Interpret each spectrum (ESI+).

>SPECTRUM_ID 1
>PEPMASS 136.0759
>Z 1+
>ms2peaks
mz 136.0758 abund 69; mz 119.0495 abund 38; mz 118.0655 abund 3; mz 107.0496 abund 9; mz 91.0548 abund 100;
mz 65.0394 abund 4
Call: Ion formula C8H10NO+; adduct and structure open. Estimated probability 1.00. Retention time: 569 s.
Fragment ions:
136.0758 C8H10NO+ (precursor)
119.0495 C8H7O+
107.0496 C7H7O+
91.0548 C7H7+
65.0394 C5H5+

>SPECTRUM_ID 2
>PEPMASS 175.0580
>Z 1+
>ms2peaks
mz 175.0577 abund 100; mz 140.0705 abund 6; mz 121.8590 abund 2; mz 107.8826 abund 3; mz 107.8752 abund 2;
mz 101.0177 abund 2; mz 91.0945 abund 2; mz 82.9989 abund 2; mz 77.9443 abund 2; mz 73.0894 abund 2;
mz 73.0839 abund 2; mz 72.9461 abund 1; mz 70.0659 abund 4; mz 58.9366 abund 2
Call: No annotation. Retention time: 574 s.

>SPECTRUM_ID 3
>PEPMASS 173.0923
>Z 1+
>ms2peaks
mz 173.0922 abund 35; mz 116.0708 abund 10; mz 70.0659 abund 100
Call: Glycyl-L-proline, NCC(=O)N1CCCC1C(=O)O or a close isomer (C7H12N2O3, [M+H]+). Class: Carboxylic acids and derivatives. Estimated probability 0.94. Retention time: 576 s.
Fragment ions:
173.0922 C7H13N2O3+ (precursor)
116.0708 C5H10NO2+
70.0659 C4H8N+
Possible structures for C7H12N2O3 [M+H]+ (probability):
94% Glycyl-L-proline, NCC(=O)N1CCCC1C(=O)O
6% not listed

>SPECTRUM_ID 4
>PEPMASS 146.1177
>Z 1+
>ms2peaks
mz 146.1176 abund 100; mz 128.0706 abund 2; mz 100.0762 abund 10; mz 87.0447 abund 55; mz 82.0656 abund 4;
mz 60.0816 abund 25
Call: Ion formula C7H16NO2+; adduct and structure open. Estimated probability 1.00. Retention time: 581 s.
Fragment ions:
146.1176 C7H16NO2+ (precursor)
100.0762 C5H10NO+
87.0447 C4H7O2+
82.0656 C5H8N+
60.0816 C3H10N+

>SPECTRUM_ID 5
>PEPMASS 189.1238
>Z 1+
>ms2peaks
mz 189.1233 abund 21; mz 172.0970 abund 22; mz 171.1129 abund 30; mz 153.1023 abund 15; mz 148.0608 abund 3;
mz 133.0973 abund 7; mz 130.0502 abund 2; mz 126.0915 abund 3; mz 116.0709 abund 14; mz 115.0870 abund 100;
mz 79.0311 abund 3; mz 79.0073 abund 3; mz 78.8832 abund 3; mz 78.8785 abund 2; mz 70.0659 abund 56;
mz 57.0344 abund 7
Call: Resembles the [M+H]+ spectrum of 3-hydroxybutyroyl ornithine (CC(O)CC(=O)NC(CCCN)C(=O)O, m/z 219.1339); the precursor differs by -CH2O. (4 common, 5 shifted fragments) Ion C8H17N2O3+, neutral C8H16N2O3. The formula is firmer than the structure. Retention time: 624 s.
Fragment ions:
189.1233 C8H17N2O3+ (precursor)
172.0970 C8H14NO3+
171.1129 C8H15N2O2+
153.1023 C8H13N2O+
133.0973 C5H13N2O2+
126.0915 C7H12NO+
116.0709 C5H10NO2+
115.0870 C5H11N2O+
70.0659 C4H8N+
57.0344 C3H5O+

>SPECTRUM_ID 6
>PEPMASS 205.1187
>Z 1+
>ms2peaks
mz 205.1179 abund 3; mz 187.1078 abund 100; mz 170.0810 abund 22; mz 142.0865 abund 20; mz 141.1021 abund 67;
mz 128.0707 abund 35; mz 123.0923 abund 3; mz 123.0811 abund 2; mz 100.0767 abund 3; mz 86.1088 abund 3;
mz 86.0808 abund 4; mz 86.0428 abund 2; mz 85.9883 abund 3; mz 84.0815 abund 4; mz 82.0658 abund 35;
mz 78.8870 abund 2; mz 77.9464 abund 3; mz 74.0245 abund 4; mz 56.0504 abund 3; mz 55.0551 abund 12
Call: Ion C8H17N2O4+, likely [M+H]+ of C8H16N2O4; structure open. Estimated probability 0.99. Retention time: 636 s.
Fragment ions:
205.1179 C8H17N2O4+ (precursor)
187.1078 C8H15N2O3+
170.0810 C8H12NO3+
142.0865 C7H12NO2+
141.1021 C7H13N2O+
128.0707 C6H10NO2+
82.0658 C5H8N+
74.0245 C2H4NO2+
55.0551 C4H7+
Possible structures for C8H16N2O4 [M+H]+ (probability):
33% N6-Acetyl-5S-hydroxy-lysine, CC(=O)NCC(O)CCC(N)C(=O)O
67% not listed

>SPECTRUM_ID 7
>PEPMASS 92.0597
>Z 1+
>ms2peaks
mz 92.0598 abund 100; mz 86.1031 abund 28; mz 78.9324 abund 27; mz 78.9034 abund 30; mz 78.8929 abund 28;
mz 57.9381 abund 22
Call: Unknown. Retention time: 671 s.

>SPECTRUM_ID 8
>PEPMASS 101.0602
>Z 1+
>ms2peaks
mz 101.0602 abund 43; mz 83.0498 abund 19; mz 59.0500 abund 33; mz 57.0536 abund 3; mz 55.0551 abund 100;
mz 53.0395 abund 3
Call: Ion C5H9O2+, likely [M+H]+ of C5H8O2; structure open. Class: Lactones. Estimated probability 0.96. Retention time: 701 s.
Fragment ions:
101.0602 C5H9O2+ (precursor)
83.0498 C5H7O+
59.0500 C3H7O+
55.0551 C4H7+
Possible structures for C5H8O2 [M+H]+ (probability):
47% 5-valerolactone, O=C1CCCCO1
9% pent-2-enoic acid, CCC=CC(=O)O
5% 4-ethyloxetan-2-one, CCC1CC(=O)O1
39% not listed

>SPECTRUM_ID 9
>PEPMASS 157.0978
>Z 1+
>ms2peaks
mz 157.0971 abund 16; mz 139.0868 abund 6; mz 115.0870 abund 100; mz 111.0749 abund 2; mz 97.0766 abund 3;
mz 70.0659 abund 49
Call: Ion formula C7H13N2O2+; adduct and structure open. May be an in-source fragment. Estimated probability 1.00. Retention time: 703 s.
Fragment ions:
157.0971 C7H13N2O2+ (precursor)
139.0868 C7H11N2O+
115.0870 C5H11N2O+
70.0659 C4H8N+

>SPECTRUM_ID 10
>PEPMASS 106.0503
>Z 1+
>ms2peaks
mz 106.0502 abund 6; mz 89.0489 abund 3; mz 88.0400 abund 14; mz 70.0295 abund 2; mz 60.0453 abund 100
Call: [M+H]+ of C3H7NO3: SERINE, NC(CO)C(=O)O. Class: Carboxylic acids and derivatives. Estimated probability 0.92. Retention time: 728 s.
Fragment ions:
106.0502 C3H8NO3+ (precursor)
88.0400 C3H6NO2+
60.0453 C2H6NO+
Possible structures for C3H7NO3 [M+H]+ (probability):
92% SERINE, NC(CO)C(=O)O
8% not listed

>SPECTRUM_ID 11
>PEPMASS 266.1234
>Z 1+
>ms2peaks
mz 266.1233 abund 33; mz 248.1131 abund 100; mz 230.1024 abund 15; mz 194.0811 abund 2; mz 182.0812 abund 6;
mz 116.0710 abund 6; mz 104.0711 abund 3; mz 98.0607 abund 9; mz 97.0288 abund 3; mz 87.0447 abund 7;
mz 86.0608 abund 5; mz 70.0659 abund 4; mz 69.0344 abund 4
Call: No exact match. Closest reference: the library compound, O=CC(NCC(O)CO)C(O)C(O)C(O)CO ([M+H]+ 254.1234), shifted by +12.0000 (+C). 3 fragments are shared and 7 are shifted. Likely C10H19NO7, observed as [M+H]+. The formula is firmer than the structure. Retention time: 728 s.
Fragment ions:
266.1233 C10H20NO7+ (precursor)
248.1131 C10H18NO6+
230.1024 C10H16NO5+
194.0811 C10H12NO3+
182.0812 C9H12NO3+
116.0710 C5H10NO2+
104.0711 C4H10NO2+
98.0607 C5H8NO+
97.0288 C5H5O2+
86.0608 C4H8NO+

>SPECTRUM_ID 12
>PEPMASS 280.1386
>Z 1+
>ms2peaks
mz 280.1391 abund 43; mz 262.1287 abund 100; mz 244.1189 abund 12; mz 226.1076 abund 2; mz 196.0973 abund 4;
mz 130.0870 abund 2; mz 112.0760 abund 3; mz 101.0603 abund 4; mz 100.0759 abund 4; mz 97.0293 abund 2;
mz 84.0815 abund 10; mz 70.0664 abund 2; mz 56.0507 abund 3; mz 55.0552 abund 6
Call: Level 3: related to the [M+H]+ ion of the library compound, CC(CO)NC(C=O)C(O)C(O)C(O)CO, with +C2H2O (+42.0106 Da). (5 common, 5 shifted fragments) So [M+H]+ of C11H21NO7. Treat the relationship as a lead only. Retention time: 734 s.
Fragment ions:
280.1391 C11H22NO7+ (precursor)
262.1287 C11H20NO6+
244.1189 C11H18NO5+
226.1076 C11H16NO4+
196.0973 C10H14NO3+
130.0870 C6H12NO2+
112.0760 C6H10NO+
100.0759 C5H10NO+
97.0293 C5H5O2+
84.0815 C5H10N+

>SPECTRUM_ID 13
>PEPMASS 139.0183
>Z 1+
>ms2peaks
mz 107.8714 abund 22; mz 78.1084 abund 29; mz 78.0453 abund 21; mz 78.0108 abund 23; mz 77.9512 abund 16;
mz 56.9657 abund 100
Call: Unassigned. Retention time: 747 s.

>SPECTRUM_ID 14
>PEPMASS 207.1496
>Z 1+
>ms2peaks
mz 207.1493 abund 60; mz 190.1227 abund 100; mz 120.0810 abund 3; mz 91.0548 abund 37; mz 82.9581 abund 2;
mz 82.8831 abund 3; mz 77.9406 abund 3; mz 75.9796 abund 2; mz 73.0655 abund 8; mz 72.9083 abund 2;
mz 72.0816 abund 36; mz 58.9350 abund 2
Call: Ion C12H19N2O+, likely [M+H]+ of C12H18N2O; structure open. Class: Benzene and substituted derivatives. Estimated probability 0.98. Retention time: 764 s.
Fragment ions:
207.1493 C12H19N2O+ (precursor)
190.1227 C12H16NO+
91.0548 C7H7+
73.0655 C4H9O+
72.0816 C4H10N+
Possible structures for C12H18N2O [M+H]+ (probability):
22% N-(4-aminobutyl)-2-phenylacetamide, NCCCCNC(=O)Cc1ccccc1 (in silico)
78% not listed

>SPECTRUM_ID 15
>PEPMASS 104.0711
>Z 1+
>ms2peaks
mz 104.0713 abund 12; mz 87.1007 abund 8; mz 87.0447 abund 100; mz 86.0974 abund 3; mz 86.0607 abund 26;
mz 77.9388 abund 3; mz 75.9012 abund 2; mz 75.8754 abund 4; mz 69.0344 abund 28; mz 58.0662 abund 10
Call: Ion C4H10NO2+, likely [M+H]+ of C4H9NO2; structure open. Estimated probability 0.94. Retention time: 823 s.
Fragment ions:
104.0713 C4H10NO2+ (precursor)
87.0447 C4H7O2+
86.0607 C4H8NO+
69.0344 C4H5O+
58.0662 C3H8N+
Possible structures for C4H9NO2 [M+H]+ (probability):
44% gamma-Aminobutyric acid, NCCCC(=O)O
56% not listed

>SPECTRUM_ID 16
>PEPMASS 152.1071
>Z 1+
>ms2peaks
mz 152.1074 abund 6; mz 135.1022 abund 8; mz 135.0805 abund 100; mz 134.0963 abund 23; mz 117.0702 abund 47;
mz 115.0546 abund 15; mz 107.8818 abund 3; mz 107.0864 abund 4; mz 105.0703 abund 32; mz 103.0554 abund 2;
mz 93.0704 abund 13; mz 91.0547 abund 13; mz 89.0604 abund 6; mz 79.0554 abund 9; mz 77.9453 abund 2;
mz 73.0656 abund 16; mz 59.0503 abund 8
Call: Ion formula C9H14NO+; adduct and structure open. Estimated probability 0.97. Retention time: 837 s.
Fragment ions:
152.1074 C9H14NO+ (precursor)
135.0805 C9H11O+
134.0963 C9H12N+
117.0702 C9H9+
105.0703 C8H9+
93.0704 C7H9+
91.0547 C7H7+
73.0656 C4H9O+

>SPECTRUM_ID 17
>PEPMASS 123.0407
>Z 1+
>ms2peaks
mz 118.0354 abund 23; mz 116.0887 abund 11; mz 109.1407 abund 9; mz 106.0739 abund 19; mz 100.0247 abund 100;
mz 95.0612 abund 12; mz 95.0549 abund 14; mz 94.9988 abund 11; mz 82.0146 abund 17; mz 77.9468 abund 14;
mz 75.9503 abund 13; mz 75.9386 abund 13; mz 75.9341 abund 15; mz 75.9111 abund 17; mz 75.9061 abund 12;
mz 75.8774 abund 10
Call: Unknown. Retention time: 868 s.

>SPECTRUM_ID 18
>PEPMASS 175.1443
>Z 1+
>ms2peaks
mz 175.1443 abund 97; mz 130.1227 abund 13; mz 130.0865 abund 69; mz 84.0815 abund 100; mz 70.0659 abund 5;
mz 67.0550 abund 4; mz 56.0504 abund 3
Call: Level 3: related to the [M+H]+ ion of N-Methyllysine, CNCCCCC(N)C(=O)O, with +CH2 (+14.0157 Da). 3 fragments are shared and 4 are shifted. That gives C8H18N2O2 ([M+H]+). Reads as one more CH2 (methylated form or homolog). The link is tentative. Retention time: 959 s.
Fragment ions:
175.1443 C8H19N2O2+ (precursor)
130.1227 C7H16NO+
130.0865 C6H12NO2+
84.0815 C5H10N+
70.0659 C4H8N+
67.0550 C5H7+
56.0504 C3H6N+

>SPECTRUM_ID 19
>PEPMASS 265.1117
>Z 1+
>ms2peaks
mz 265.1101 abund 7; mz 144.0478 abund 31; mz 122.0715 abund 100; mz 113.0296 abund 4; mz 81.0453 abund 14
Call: Ion formula C12H17N4OS+; adduct and structure open. Class: Diazines. Estimated probability 1.00. Retention time: 973 s.
Fragment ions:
265.1101 C12H17N4OS+ (precursor)
144.0478 C6H10NOS+
122.0715 C6H8N3+
81.0453 C4H5N2+

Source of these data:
Source: Homo sapiens
Mass spectrometer: Thermo Q Exactive HF hybrid Orbitrap
Material: feces
Time: infancy
Clinical group: not peanut allergic (tolerant)
Run details: chromatography: HILIC; SeQuant ZIC-pHILIC (150 x 2.1 mm,5um); allergic infant: Tolerant infant
Title: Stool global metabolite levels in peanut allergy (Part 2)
